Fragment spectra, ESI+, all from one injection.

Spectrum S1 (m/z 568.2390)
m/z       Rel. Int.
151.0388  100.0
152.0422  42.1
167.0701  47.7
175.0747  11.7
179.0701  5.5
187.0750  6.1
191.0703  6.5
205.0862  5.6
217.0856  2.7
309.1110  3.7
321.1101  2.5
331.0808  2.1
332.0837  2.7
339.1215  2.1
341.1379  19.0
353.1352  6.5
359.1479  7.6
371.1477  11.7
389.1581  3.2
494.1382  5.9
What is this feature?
Likely formula C27H34O12 ([M+NH4]+, ion C27H38NO12+). Retention time: 4.4 min.
Peaks: 151.0388 = C8H7O3+; 167.0701 = C9H11O3+; 175.0747 = C11H11O2+; 179.0701 = C10H11O3+; 187.0750 = C12H11O2+; 191.0703 = C11H11O3+; 205.0862 = C12H13O3+; 341.1379 = C20H21O5+; 359.1479 = C20H23O6+; 371.1477 = C21H23O6+
Ranked candidates for C27H34O12 [M+NH4]+: Eucommin A, COc1cc(C2OCC3C(c4cc(OC)c(OC5OC(CO)C(O)C(O)C5O)c(OC)c4)OCC23)ccc1O 24%; Scorzonoside, COc1cc(C2Oc3c(OC)cc(C=CCO)cc3C2CO)cc(OC)c1OC1OC(CO)C(O)C(O)C1O 11%; Isoeucommin A, COc1cc(C2OCC3C(c4cc(OC)c(O)c(OC)c4)OCC23)ccc1OC1OC(CO)C(O)C(O)C1O 3%; something else 62%

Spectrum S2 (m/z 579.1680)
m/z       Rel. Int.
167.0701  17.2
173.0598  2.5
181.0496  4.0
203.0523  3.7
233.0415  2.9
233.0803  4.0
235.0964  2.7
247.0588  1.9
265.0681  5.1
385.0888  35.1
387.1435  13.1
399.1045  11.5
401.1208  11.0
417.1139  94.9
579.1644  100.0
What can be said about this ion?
Likely formula C25H32O14 ([M+Na]+, ion C25H32NaO14+). Class: Prenol lipids. Retention time: 4.4 min.
Peaks: 167.0701 = C9H11O3+; 181.0496 = C9H9O4+; 233.0803 = C13H13O4+; 265.0681 = C11H14NaO6+; 385.0888 = C18H18NaO8+; 387.1435 = C21H23O7+; 399.1045 = C19H20NaO8+; 401.1208 = C19H22NaO8+; 417.1139 = C19H22NaO9+; 579.1644 = C25H32NaO14+ precursor
Ranked candidates for C25H32O14 [M+Na]+: CC=C1C(OC2OC(CO)C(O)C(O)C2O)OC=C(C(=O)OC)C1CC(=O)OCC(O)c1ccc(O)c(O)c1 9%; 10-Hydroxyoleuropein, COC(=O)C1=COC(OC2OC(CO)C(O)C(O)C2O)C(=CCO)C1CC(=O)OCCc1ccc(O)c(O)c1 9%; something else 82%

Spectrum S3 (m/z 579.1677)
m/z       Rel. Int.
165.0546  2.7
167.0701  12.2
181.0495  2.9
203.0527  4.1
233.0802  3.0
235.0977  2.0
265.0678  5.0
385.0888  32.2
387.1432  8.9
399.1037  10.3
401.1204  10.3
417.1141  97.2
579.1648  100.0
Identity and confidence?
Likely formula C25H32O14 ([M+Na]+, ion C25H32NaO14+). Class: Prenol lipids. Retention time: 4.4 min.
Peaks: 167.0701 = C9H11O3+; 203.0527 = C6H12NaO6+; 265.0678 = C11H14NaO6+; 385.0888 = C18H18NaO8+; 387.1432 = C21H23O7+; 399.1037 = C19H20NaO8+; 401.1204 = C19H22NaO8+; 417.1141 = C19H22NaO9+; 579.1648 = C25H32NaO14+ precursor
Ranked candidates for C25H32O14 [M+Na]+: CC=C1C(OC2OC(CO)C(O)C(O)C2O)OC=C(C(=O)OC)C1CC(=O)OCC(O)c1ccc(O)c(O)c1 9%; 10-Hydroxyoleuropein, COC(=O)C1=COC(OC2OC(CO)C(O)C(O)C2O)C(=CCO)C1CC(=O)OCCc1ccc(O)c(O)c1 9%; something else 82%

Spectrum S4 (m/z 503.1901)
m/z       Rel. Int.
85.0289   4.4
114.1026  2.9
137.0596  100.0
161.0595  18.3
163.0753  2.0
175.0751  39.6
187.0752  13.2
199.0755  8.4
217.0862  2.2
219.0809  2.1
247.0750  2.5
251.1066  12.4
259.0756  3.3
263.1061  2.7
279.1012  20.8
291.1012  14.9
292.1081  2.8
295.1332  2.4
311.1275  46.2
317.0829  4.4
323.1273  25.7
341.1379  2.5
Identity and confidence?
Composition C26H31O10+; not identified further. Retention time: 4.4 min.
Peaks: 85.0289 = C4H5O2+; 137.0596 = C8H9O2+; 161.0595 = C10H9O2+; 175.0751 = C11H11O2+; 187.0752 = C12H11O2+; 199.0755 = C13H11O2+; 251.1066 = C17H15O2+; 279.1012 = C18H15O3+; 291.1012 = C19H15O3+; 311.1275 = C19H19O4+; 323.1273 = C20H19O4+

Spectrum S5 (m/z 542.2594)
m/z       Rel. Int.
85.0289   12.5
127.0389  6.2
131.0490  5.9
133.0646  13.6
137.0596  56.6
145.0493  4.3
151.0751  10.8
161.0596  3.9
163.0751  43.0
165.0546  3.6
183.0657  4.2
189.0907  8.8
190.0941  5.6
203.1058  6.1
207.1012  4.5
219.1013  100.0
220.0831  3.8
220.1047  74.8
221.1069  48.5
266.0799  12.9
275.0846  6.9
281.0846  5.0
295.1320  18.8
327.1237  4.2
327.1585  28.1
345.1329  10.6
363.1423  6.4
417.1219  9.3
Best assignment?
Likely formula C26H36O11 ([M+NH4]+, ion C26H40NO11+). Retention time: 4.2 min.
Peaks: 85.0289 = C4H5O2+; 127.0389 = C6H7O3+; 131.0490 = C9H7O+; 133.0646 = C9H9O+; 137.0596 = C8H9O2+; 145.0493 = C6H9O4+; 151.0751 = C9H11O2+; 163.0751 = C10H11O2+; 183.0657 = C9H11O4+; 189.0907 = C12H13O2+; 203.1058 = C13H15O2+; 207.1012 = C12H15O3+; 219.1013 = C13H15O3+; 295.1320 = C19H19O3+; 363.1423 = C19H23O7+
Ranked candidates for C26H36O11 [M+NH4]+: Secoisolariciresinol monoglucoside, COc1cc(CC(CO)C(COC2OC(CO)C(O)C(O)C2O)Cc2ccc(O)c(OC)c2)ccc1O 18%; COc1cc(CC(CO)C(CO)Cc2ccc(OC3OC(CO)C(O)C(O)C3O)c(OC)c2)ccc1O 4%; something else 78%

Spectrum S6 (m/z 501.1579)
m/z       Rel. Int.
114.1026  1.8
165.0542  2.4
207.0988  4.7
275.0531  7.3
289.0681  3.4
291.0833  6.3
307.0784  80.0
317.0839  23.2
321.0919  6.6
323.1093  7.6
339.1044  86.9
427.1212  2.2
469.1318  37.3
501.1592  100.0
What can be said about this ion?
Likely formula C20H30O13 ([M+Na]+, ion C20H30NaO13+). Class: Prenol lipids. Retention time: 4.3 min.
Peaks: 207.0988 = C10H16NaO3+; 275.0531 = C12H12NaO6+; 291.0833 = C13H16NaO6+; 307.0784 = C13H16NaO7+; 317.0839 = C11H18NaO9+; 323.1093 = C14H20NaO7+; 339.1044 = C14H20NaO8+; 469.1318 = C19H26NaO12+; 501.1592 = C20H30NaO13+ precursor

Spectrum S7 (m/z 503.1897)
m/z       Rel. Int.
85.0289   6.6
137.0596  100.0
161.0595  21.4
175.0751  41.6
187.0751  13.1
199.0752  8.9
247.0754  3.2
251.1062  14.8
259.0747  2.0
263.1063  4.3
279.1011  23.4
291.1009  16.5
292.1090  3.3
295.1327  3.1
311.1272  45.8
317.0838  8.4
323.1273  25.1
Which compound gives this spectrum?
Composition C26H31O10+; not identified further. Retention time: 4.4 min.
Peaks: 85.0289 = C4H5O2+; 137.0596 = C8H9O2+; 161.0595 = C10H9O2+; 175.0751 = C11H11O2+; 187.0751 = C12H11O2+; 199.0752 = C13H11O2+; 251.1062 = C17H15O2+; 263.1063 = C18H15O2+; 279.1011 = C18H15O3+; 291.1009 = C19H15O3+; 311.1272 = C19H19O4+; 323.1273 = C20H19O4+

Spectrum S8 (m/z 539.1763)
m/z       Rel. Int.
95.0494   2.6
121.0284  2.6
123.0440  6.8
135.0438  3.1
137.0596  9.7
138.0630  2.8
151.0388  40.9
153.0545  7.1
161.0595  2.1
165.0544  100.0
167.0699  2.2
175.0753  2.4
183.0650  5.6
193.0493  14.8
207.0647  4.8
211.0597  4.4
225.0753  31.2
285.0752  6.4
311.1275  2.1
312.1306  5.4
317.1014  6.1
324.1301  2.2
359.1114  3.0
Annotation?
Composition C25H31O13+; not identified further. Retention time: 4.4 min.
Peaks: 123.0440 = C7H7O2+; 137.0596 = C8H9O2+; 151.0388 = C8H7O3+; 153.0545 = C8H9O3+; 165.0544 = C9H9O3+; 183.0650 = C9H11O4+; 193.0493 = C10H9O4+; 207.0647 = C11H11O4+; 211.0597 = C10H11O5+; 225.0753 = C11H13O5+; 285.0752 = C16H13O5+; 317.1014 = C17H17O6+

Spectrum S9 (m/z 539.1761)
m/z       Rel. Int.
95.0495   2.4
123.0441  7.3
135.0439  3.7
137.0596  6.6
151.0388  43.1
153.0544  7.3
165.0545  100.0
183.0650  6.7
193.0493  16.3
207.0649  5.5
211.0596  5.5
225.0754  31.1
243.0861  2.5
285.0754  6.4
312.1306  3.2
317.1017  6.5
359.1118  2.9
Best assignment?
Composition C25H31O13+; not identified further. Class: Prenol lipids. Retention time: 4.4 min.
Peaks: 123.0441 = C7H7O2+; 137.0596 = C8H9O2+; 151.0388 = C8H7O3+; 153.0544 = C8H9O3+; 165.0545 = C9H9O3+; 183.0650 = C9H11O4+; 193.0493 = C10H9O4+; 207.0649 = C11H11O4+; 211.0596 = C10H11O5+; 225.0754 = C11H13O5+; 285.0754 = C16H13O5+; 317.1017 = C17H17O6+

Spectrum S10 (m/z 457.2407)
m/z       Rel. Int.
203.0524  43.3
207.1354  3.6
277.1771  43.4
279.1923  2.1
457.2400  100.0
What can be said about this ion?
Likely formula C21H38O9 ([M+Na]+, ion C21H38NaO9+). Class: Prenol lipids. Retention time: 4.2 min.
Peaks: 203.0524 = C6H12NaO6+; 207.1354 = C11H20NaO2+; 277.1771 = C15H26NaO3+; 279.1923 = C15H28NaO3+; 457.2400 = C21H38NaO9+ precursor

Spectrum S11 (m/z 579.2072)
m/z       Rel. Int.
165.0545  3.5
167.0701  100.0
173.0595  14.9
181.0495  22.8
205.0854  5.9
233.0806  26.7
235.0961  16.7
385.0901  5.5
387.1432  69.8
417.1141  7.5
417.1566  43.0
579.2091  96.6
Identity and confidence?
Composition C28H35O13+; not identified further. Class: Lignan glycosides. Retention time: 4.1 min.
Peaks: 167.0701 = C9H11O3+; 173.0595 = C11H9O2+; 181.0495 = C9H9O4+; 205.0854 = C12H13O3+; 233.0806 = C13H13O4+; 235.0961 = C13H15O4+; 385.0901 = C20H17O8+; 387.1432 = C21H23O7+; 579.2091 = C28H35O13+ precursor
Ranked candidates for C28H36O14 [M+H-H2O]+: COc1cc(C2OCC3(OC4OC(CO)C(O)C(O)C4O)C(c4cc(OC)c(O)c(OC)c4)OCC23)cc(OC)c1O 15%; something else 85%

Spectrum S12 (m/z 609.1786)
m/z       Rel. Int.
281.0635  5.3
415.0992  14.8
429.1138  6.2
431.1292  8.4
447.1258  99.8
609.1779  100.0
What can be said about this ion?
Likely formula C26H34O15 ([M+Na]+, ion C26H34NaO15+). Retention time: 4.4 min.
Peaks: 281.0635 = C11H14NaO7+; 415.0992 = C19H20NaO9+; 429.1138 = C20H22NaO9+; 447.1258 = C20H24NaO10+; 609.1779 = C26H34NaO15+ precursor

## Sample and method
Species: Fraxinus pennsylvanica
Instrument: Orbitrap Fusion
Setting: botanical garden, adult live plants
Material: stem
Study: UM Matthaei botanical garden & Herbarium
